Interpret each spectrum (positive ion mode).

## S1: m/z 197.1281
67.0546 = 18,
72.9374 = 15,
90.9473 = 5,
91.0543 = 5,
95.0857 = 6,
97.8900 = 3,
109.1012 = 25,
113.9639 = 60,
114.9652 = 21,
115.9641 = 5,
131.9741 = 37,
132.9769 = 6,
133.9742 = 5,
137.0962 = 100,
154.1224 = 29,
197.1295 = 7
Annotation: Composition C10H17N2O2+; not identified further. Estimated probability 0.97. Retention 2.6 min.
Fragment ions: 67.0546 C5H7+; 91.0543 C7H7+; 95.0857 C7H11+; 109.1012 C8H13+ (loss of C2H4N2O2); 137.0962 C9H13O+ (loss of CH4N2O); 154.1224 C9H16NO+ (loss of HNCO); 197.1295 precursor

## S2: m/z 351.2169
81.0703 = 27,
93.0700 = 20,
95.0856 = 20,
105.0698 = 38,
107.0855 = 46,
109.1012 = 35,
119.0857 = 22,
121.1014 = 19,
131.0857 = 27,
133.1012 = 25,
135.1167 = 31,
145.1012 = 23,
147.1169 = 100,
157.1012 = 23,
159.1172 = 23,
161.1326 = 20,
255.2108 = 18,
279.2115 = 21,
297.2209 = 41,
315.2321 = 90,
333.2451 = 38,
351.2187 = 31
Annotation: Composition C20H31O5+; not identified further. This ion alone may not settle the call. Estimated probability 0.94. Retention 4.3 min.
Fragment ions: 81.0703 C6H9+; 93.0700 C7H9+; 95.0856 C7H11+; 105.0698 C8H9+; 107.0855 C8H11+; 109.1012 C8H13+; 119.0857 C9H11+; 121.1014 C9H13+; 131.0857 C10H11+; 133.1012 C10H13+; 135.1167 C10H15+; 145.1012 C11H13+; 147.1169 C11H15+; 157.1012 C12H13+; 159.1172 C12H15+; 161.1326 C12H17+; 255.2108 C19H27+ (loss of CH4O5); 351.2187 precursor

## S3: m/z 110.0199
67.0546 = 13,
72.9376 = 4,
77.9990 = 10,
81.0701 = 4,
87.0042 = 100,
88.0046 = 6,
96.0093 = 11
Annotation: Not annotated. Retention 4.4 min.

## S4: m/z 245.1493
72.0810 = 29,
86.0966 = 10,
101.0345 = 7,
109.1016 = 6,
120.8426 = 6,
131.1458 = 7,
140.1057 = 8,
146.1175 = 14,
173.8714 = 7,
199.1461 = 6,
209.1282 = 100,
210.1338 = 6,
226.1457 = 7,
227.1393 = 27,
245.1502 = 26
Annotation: Composition C11H21N2O4+; not identified further. Likely class: Carboxylic acids and derivatives. Estimated probability 0.99. Retention 2.7 min.
Fragment ions: 72.0810 C4H10N+; 86.0966 C5H12N+; 101.0345 C3H5N2O2+; 109.1016 C8H13+; 146.1175 C7H16NO2+ (loss of C4H5NO2); 209.1282 C11H17N2O2+ (loss of 2 H2O); 227.1393 C11H19N2O3+ (loss of H2O); 245.1502 precursor

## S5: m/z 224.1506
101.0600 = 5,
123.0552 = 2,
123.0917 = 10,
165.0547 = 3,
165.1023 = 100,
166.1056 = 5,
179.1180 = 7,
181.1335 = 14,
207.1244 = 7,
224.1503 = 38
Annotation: Ion C10H18N5O+, likely [M+H]+ of C10H17N5O; structure open. Estimated probability 0.72. Retention 0.5 min.
Fragment ions: 123.0917 C7H11N2+; 165.1023 C9H13N2O+ (loss of CH5N3); 207.1244 C10H15N4O+ (loss of NH3); 224.1503 precursor

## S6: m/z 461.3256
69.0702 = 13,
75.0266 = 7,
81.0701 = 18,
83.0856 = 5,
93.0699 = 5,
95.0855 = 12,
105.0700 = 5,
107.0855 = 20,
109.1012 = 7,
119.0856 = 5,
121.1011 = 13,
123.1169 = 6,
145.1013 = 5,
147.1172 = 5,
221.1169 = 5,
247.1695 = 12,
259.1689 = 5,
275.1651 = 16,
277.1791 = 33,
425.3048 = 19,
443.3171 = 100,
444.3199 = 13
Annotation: Composition C28H45O5+; not identified further. Estimated probability 0.99. Retention 4.4 min.
Fragment ions: 69.0702 C5H9+; 81.0701 C6H9+; 83.0856 C6H11+; 93.0699 C7H9+; 95.0855 C7H11+; 105.0700 C8H9+; 107.0855 C8H11+; 109.1012 C8H13+; 119.0856 C9H11+; 121.1011 C9H13+; 123.1169 C9H15+; 145.1013 C11H13+; 147.1172 C11H15+; 221.1169 C13H17O3+; 247.1695 C16H23O2+; 259.1689 C17H23O2+; 275.1651 C17H23O3+; 277.1791 C17H25O3+; 425.3048 C28H41O3+ (loss of 2 H2O); 443.3171 C28H43O4+ (loss of H2O)

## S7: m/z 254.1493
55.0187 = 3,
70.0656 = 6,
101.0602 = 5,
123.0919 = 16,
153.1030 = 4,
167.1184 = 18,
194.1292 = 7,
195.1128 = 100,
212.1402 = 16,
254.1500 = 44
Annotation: Ion C12H20N3O3+, likely [M+H]+ of C12H19N3O3; structure open. Estimated probability 0.78. Retention 0.6 min.
Candidates for C12H19N3O3 [M+H]+, with the chance of each: CC(=O)NCCCC1NC(=O)C2CCCN2C1=O (in silico) (0.19); not listed (0.81)
Fragment ions: 70.0656 C4H8N+; 101.0602 C5H9O2+; 123.0919 C7H11N2+; 153.1030 C8H13N2O+; 167.1184 C9H15N2O+ (loss of C3H5NO2); 194.1292 C10H16N3O+ (loss of C2H4O2); 195.1128 C10H15N2O2+ (loss of C2H5NO); 212.1402 C10H18N3O2+ (loss of C2H2O); 254.1500 precursor

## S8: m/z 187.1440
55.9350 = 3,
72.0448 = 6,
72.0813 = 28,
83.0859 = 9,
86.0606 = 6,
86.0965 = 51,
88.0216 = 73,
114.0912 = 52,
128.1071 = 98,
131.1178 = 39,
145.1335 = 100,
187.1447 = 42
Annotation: Ion C9H19N2O2+, likely [M+H]+ of C9H18N2O2; structure open. Likely class: Carboxylic acids and derivatives. Estimated probability 0.96. Retention 0.7 min.
Candidates for C9H18N2O2 [M+H]+, with the chance of each: N-(4-acetamidobutyl)propanamide, CCC(=O)NCCCCNC(C)=O (in silico) (0.20); not listed (0.80)
Fragment ions: 72.0448 C3H6NO+; 72.0813 C4H10N+; 83.0859 C6H11+; 86.0606 C4H8NO+; 86.0965 C5H12N+; 114.0912 C6H12NO+ (loss of C3H7NO); 128.1071 C7H14NO+ (loss of C2H5NO); 131.1178 C6H15N2O+ (loss of C3H4O); 145.1335 C7H17N2O+ (loss of C2H2O); 187.1447 precursor

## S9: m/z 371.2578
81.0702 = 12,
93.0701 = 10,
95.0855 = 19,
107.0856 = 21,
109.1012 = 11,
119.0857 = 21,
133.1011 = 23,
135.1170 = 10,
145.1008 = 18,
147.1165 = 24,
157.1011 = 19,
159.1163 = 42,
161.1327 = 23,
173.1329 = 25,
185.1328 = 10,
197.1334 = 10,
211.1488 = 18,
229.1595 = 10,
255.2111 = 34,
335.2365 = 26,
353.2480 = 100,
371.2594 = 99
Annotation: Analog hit: 3a,4b,7a-trihydroxy-5b-cholanoic acid | CC(CCC(=O)O)C1CCC2C3C(O)CC4C(O)C(O)CCC4(C)C3CCC12C | [M+H-2H2O]+ | delta -2.0157 | -H2. (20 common, 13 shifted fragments) Ion formula C24H35O3+. Treat the relationship as a lead only. Retention 3.9 min.
Fragment ions: 93.0701 C7H9+; 95.0855 C7H11+; 107.0856 C8H11+; 109.1012 C8H13+; 119.0857 C9H11+; 133.1011 C10H13+; 135.1170 C10H15+; 145.1008 C11H13+; 147.1165 C11H15+; 157.1011 C12H13+; 159.1163 C12H15+; 161.1327 C12H17+; 173.1329 C13H17+; 185.1328 C14H17+; 197.1334 C15H17+; 211.1488 C16H19+; 229.1595 C16H21O+; 255.2111 C19H27+; 335.2365 C24H31O+ (loss of 2 H2O); 353.2480 C24H33O2+ (loss of H2O); 371.2594 precursor

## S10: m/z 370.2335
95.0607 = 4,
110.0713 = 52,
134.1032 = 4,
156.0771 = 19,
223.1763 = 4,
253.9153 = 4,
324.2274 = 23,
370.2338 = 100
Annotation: Best ion formula, uncertain: C18H32N3O5+. Likely class: Carboxylic acids and derivatives. Estimated probability 0.84. Retention 2.5 min.
Fragment ions: 95.0607 C5H7N2+; 110.0713 C5H8N3+; 156.0771 C6H10N3O2+; 324.2274 C17H30N3O3+ (loss of CH2O2); 370.2338 precursor

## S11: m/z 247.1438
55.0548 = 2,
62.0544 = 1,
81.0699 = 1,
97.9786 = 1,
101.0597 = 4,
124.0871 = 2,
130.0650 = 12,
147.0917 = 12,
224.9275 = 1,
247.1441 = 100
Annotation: Composition C14H19N2O2+; not identified further. Estimated probability 0.99. Retention 2.4 min.
Fragment ions: 55.0548 C4H7+; 81.0699 C6H9+; 101.0597 C5H9O2+; 130.0650 C9H8N+; 147.0917 C9H11N2+; 247.1441 precursor

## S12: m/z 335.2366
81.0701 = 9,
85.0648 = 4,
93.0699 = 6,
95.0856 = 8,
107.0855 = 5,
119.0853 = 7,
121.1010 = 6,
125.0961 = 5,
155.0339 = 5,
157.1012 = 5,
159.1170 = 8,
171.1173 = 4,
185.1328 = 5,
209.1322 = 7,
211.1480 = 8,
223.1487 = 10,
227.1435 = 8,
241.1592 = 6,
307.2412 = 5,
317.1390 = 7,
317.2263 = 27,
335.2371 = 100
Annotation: Composition C24H31O+; not identified further. Estimated probability 0.97. Retention 4.3 min.
Fragment ions: 81.0701 C6H9+; 85.0648 C5H9O+; 93.0699 C7H9+; 95.0856 C7H11+; 107.0855 C8H11+; 119.0853 C9H11+; 121.1010 C9H13+; 125.0961 C8H13O+; 157.1012 C12H13+; 159.1170 C12H15+; 171.1173 C13H15+; 185.1328 C14H17+; 209.1322 C16H17+; 211.1480 C16H19+; 223.1487 C17H19+; 227.1435 C16H19O+; 241.1592 C17H21O+ (loss of C7H10); 307.2412 C23H31+ (loss of CO); 317.2263 C24H29+ (loss of H2O); 335.2371 precursor

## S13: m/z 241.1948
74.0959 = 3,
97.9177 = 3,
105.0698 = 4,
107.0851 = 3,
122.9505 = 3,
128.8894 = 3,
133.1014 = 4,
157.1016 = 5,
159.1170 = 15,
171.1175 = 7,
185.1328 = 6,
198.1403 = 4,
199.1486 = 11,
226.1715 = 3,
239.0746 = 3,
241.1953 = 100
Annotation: Composition C18H25+; not identified further. Estimated probability 1.00. Retention 3.2 min.
Fragment ions: 105.0698 C8H9+; 107.0851 C8H11+; 133.1014 C10H13+; 157.1016 C12H13+ (loss of C6H12); 159.1170 C12H15+ (loss of C6H10); 171.1175 C13H15+ (loss of C5H10); 185.1328 C14H17+ (loss of C4H8); 198.1403 C15H18+•; 199.1486 C15H19+ (loss of C3H6); 226.1715 C17H22+•; 241.1953 precursor

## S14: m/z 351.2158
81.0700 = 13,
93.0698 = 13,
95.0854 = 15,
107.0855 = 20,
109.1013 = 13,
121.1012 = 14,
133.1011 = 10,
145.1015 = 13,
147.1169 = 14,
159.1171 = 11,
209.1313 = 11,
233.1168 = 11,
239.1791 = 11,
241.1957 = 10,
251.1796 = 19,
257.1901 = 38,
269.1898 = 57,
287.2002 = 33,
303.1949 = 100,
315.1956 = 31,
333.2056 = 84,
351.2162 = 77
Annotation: Composition C20H31O5+; not identified further. Likely class: Prenol lipids. Estimated probability 1.00. Retention 4.0 min.
Fragment ions: 81.0700 C6H9+; 93.0698 C7H9+; 95.0854 C7H11+; 107.0855 C8H11+; 109.1013 C8H13+; 121.1012 C9H13+; 133.1011 C10H13+; 145.1015 C11H13+; 147.1169 C11H15+; 159.1171 C12H15+; 233.1168 C14H17O3+; 239.1791 C18H23+; 241.1957 C18H25+; 251.1796 C19H23+; 257.1901 C18H25O+ (loss of C2H6O4); 269.1898 C19H25O+ (loss of CH6O4); 287.2002 C19H27O2+ (loss of CH2O2 + H2O); 303.1949 C19H27O3+ (loss of CH4O2); 315.1956 C20H27O3+ (loss of 2 H2O); 333.2056 C20H29O4+ (loss of H2O); 351.2162 precursor

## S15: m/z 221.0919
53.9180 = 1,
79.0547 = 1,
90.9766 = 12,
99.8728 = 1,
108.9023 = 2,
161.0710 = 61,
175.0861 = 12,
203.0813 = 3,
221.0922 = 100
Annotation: Ion C11H13N2O3+, likely [M+H]+ of C11H12N2O3; structure open. Estimated probability 0.97. Retention 2.6 min.
Fragment ions: 161.0710 C9H9N2O+ (loss of C2H4O2); 175.0861 C10H11N2O+ (loss of CH2O2); 203.0813 C11H11N2O2+ (loss of H2O); 221.0922 precursor

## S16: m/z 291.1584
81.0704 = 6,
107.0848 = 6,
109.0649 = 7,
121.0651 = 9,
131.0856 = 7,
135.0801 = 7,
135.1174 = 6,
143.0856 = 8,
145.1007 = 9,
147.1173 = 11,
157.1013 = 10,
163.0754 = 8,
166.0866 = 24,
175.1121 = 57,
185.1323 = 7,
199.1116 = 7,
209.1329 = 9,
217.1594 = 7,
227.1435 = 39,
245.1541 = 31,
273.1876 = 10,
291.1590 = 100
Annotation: Best ion formula, uncertain: C17H23O4+. Estimated probability 0.72. Retention 3.5 min.
Fragment ions: 81.0704 C6H9+; 107.0848 C8H11+; 109.0649 C7H9O+; 121.0651 C8H9O+; 131.0856 C10H11+; 135.0801 C9H11O+; 135.1174 C10H15+; 143.0856 C11H11+; 145.1007 C11H13+; 147.1173 C11H15+; 157.1013 C12H13+; 163.0754 C10H11O2+; 175.1121 C12H15O+; 185.1323 C14H17+; 199.1116 C14H15O+ (loss of C3H8O3); 209.1329 C16H17+ (loss of CH6O4); 217.1594 C15H21O+ (loss of C2H2O3); 227.1435 C16H19O+ (loss of CH2O2 + H2O); 245.1541 C16H21O2+ (loss of CH2O2); 291.1590 precursor

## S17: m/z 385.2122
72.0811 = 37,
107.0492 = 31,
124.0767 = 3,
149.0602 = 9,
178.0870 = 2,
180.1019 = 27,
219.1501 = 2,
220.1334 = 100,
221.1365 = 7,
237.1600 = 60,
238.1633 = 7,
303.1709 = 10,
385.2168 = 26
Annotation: Composition C22H29N2O4+; not identified further. Estimated probability 0.98. Retention 3.2 min.
Fragment ions: 72.0811 C4H10N+; 107.0492 C7H7O+; 149.0602 C9H9O2+; 180.1019 C10H14NO2+; 220.1334 C13H18NO2+; 237.1600 C13H21N2O2+; 303.1709 C17H23N2O3+ (loss of C5H6O); 385.2168 precursor

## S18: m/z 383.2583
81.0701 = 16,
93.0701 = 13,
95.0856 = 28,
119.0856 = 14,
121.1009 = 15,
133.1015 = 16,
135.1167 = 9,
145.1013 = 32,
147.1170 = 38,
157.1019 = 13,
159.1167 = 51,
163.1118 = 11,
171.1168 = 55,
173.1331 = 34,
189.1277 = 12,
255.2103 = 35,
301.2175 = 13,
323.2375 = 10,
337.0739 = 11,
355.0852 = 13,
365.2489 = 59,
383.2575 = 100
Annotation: Composition C25H35O3+; not identified further. Estimated probability 0.97. Retention 4.2 min.
Fragment ions: 81.0701 C6H9+; 93.0701 C7H9+; 95.0856 C7H11+; 119.0856 C9H11+; 121.1009 C9H13+; 133.1015 C10H13+; 135.1167 C10H15+; 145.1013 C11H13+; 147.1170 C11H15+; 157.1019 C12H13+; 159.1167 C12H15+; 163.1118 C11H15O+; 171.1168 C13H15+; 173.1331 C13H17+; 189.1277 C13H17O+; 255.2103 C19H27+; 301.2175 C20H29O2+ (loss of C5H6O); 323.2375 C23H31O+ (loss of C2H4O2); 365.2489 C25H33O2+ (loss of H2O); 383.2575 precursor

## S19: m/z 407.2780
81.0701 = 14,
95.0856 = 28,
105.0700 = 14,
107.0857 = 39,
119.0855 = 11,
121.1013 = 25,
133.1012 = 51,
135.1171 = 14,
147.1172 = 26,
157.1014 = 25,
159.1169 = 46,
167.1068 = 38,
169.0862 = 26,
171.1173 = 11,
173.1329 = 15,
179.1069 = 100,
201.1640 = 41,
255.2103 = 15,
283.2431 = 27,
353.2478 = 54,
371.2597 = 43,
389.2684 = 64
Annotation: Ion C24H39O5+, likely [M+H]+ of C24H38O5; structure open. Likely class: Steroids and steroid derivatives. Estimated probability 0.97. Retention 3.9 min.
Fragment ions: 81.0701 C6H9+; 95.0856 C7H11+; 105.0700 C8H9+; 107.0857 C8H11+; 119.0855 C9H11+; 121.1013 C9H13+; 133.1012 C10H13+; 135.1171 C10H15+; 147.1172 C11H15+; 157.1014 C12H13+; 159.1169 C12H15+; 167.1068 C10H15O2+; 169.0862 C9H13O3+; 171.1173 C13H15+; 173.1329 C13H17+; 179.1069 C11H15O2+; 201.1640 C15H21+; 255.2103 C19H27+; 283.2431 C21H31+; 353.2478 C24H33O2+ (loss of 3 H2O); 371.2597 C24H35O3+ (loss of 2 H2O); 389.2684 C24H37O4+ (loss of H2O)

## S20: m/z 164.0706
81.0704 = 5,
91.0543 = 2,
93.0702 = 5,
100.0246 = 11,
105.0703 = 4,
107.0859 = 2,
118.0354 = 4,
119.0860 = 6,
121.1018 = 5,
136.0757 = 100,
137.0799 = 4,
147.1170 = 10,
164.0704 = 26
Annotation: Composition C9H10NO2+; not identified further. Estimated probability 0.98. Retention 3.4 min.
Candidates for C9H11NO3 [M+H-H2O]+, with the chance of each: Tyrosine, NC(Cc1ccc(O)cc1)C(=O)O (0.15); 2-(2-imino-6-oxocyclohexylidene)propanoic acid, CC(C(=O)O)=C1C(=N)CCCC1=O (0.05); CC(=O)c1c(CO)cnc(C)c1O (0.04); 3-Hydroxyphenylalanine, NC(Cc1cccc(O)c1)C(=O)O (0.03); not listed (0.73)
Fragment ions: 81.0704 C6H9+ (loss of C3HNO2); 93.0702 C7H9+ (loss of C2HNO2); 136.0757 C8H10NO+ (loss of CO); 164.0704 precursor

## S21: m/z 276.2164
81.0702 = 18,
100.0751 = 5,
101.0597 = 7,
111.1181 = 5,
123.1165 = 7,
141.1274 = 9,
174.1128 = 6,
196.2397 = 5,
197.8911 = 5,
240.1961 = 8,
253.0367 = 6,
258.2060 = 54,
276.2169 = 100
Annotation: Ion C14H30NO4+, likely [M+H]+ of C14H29NO4; structure open. Estimated probability 0.82. Retention 2.7 min.
Fragment ions: 81.0702 C6H9+; 100.0751 C5H10NO+; 101.0597 C5H9O2+; 123.1165 C9H15+; 141.1274 C9H17O+; 174.1128 C8H16NO3+; 240.1961 C14H26NO2+ (loss of 2 H2O); 258.2060 C14H28NO3+ (loss of H2O); 276.2169 precursor

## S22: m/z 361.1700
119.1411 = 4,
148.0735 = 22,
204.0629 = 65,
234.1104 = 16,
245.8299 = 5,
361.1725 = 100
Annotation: Not annotated. Retention 3.5 min.

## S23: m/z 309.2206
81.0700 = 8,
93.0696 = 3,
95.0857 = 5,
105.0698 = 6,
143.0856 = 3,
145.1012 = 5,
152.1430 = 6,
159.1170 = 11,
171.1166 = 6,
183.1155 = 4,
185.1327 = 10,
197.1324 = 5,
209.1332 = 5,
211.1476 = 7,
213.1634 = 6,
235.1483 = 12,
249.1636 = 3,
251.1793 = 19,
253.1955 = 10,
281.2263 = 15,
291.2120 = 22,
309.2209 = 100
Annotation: Composition C22H29O+; not identified further. Estimated probability 0.97. Retention 4.0 min.
Fragment ions: 81.0700 C6H9+; 93.0696 C7H9+; 95.0857 C7H11+; 105.0698 C8H9+; 143.0856 C11H11+; 145.1012 C11H13+; 159.1170 C12H15+; 171.1166 C13H15+; 185.1327 C14H17+; 197.1324 C15H17+; 209.1332 C16H17+; 211.1476 C16H19+ (loss of C6H10O); 213.1634 C16H21+ (loss of C6H8O); 235.1483 C18H19+ (loss of C4H10O); 249.1636 C19H21+ (loss of C3H8O); 251.1793 C19H23+ (loss of C3H6O); 253.1955 C19H25+ (loss of C3H4O); 281.2263 C21H29+ (loss of CO); 291.2120 C22H27+ (loss of H2O); 309.2209 precursor

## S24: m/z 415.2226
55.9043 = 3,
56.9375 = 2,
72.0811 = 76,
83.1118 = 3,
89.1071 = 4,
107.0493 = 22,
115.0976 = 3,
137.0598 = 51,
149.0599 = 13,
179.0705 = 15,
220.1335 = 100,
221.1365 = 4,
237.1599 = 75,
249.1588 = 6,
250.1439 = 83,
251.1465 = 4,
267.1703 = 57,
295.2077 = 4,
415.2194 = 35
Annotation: Ion C23H31N2O5+, likely [M+H]+ of C23H30N2O5; structure open. Likely class: Phenols. Estimated probability 0.98. Retention 3.3 min.
Candidates for C23H30N2O5 [M+H]+, with the chance of each: COc1cc(CCC(=O)NCCCCNC(=O)CCc2ccc(O)cc2)ccc1O (in silico) (0.20); not listed (0.80)
Fragment ions: 72.0811 C4H10N+; 107.0493 C7H7O+; 137.0598 C8H9O2+; 149.0599 C9H9O2+; 179.0705 C10H11O3+; 220.1335 C13H18NO2+; 237.1599 C13H21N2O2+; 249.1588 C14H21N2O2+; 250.1439 C14H20NO3+; 267.1703 C14H23N2O3+; 415.2194 precursor

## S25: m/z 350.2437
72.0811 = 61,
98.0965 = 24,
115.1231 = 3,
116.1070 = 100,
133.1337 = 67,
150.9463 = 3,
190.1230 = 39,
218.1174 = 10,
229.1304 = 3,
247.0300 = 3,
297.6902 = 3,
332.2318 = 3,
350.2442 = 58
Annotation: Ion C19H32N3O3+, likely [M+H]+ of C19H31N3O3; structure open. Likely class: Carboxylic acids and derivatives. Estimated probability 0.96. Retention 2.7 min.
Fragment ions: 72.0811 C4H10N+; 98.0965 C6H12N+; 116.1070 C6H14NO+; 133.1337 C6H17N2O+; 190.1230 C12H16NO+; 218.1174 C13H16NO2+; 350.2442 precursor

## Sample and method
Species: Rattus norvegicus
MS platform: Q Exactive
Preparation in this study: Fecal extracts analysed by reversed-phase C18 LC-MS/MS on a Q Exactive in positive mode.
Treatment: control diet
Material: feces
Setting: normal light-dark cycle
Title: ONR Primary - Rat - fecal
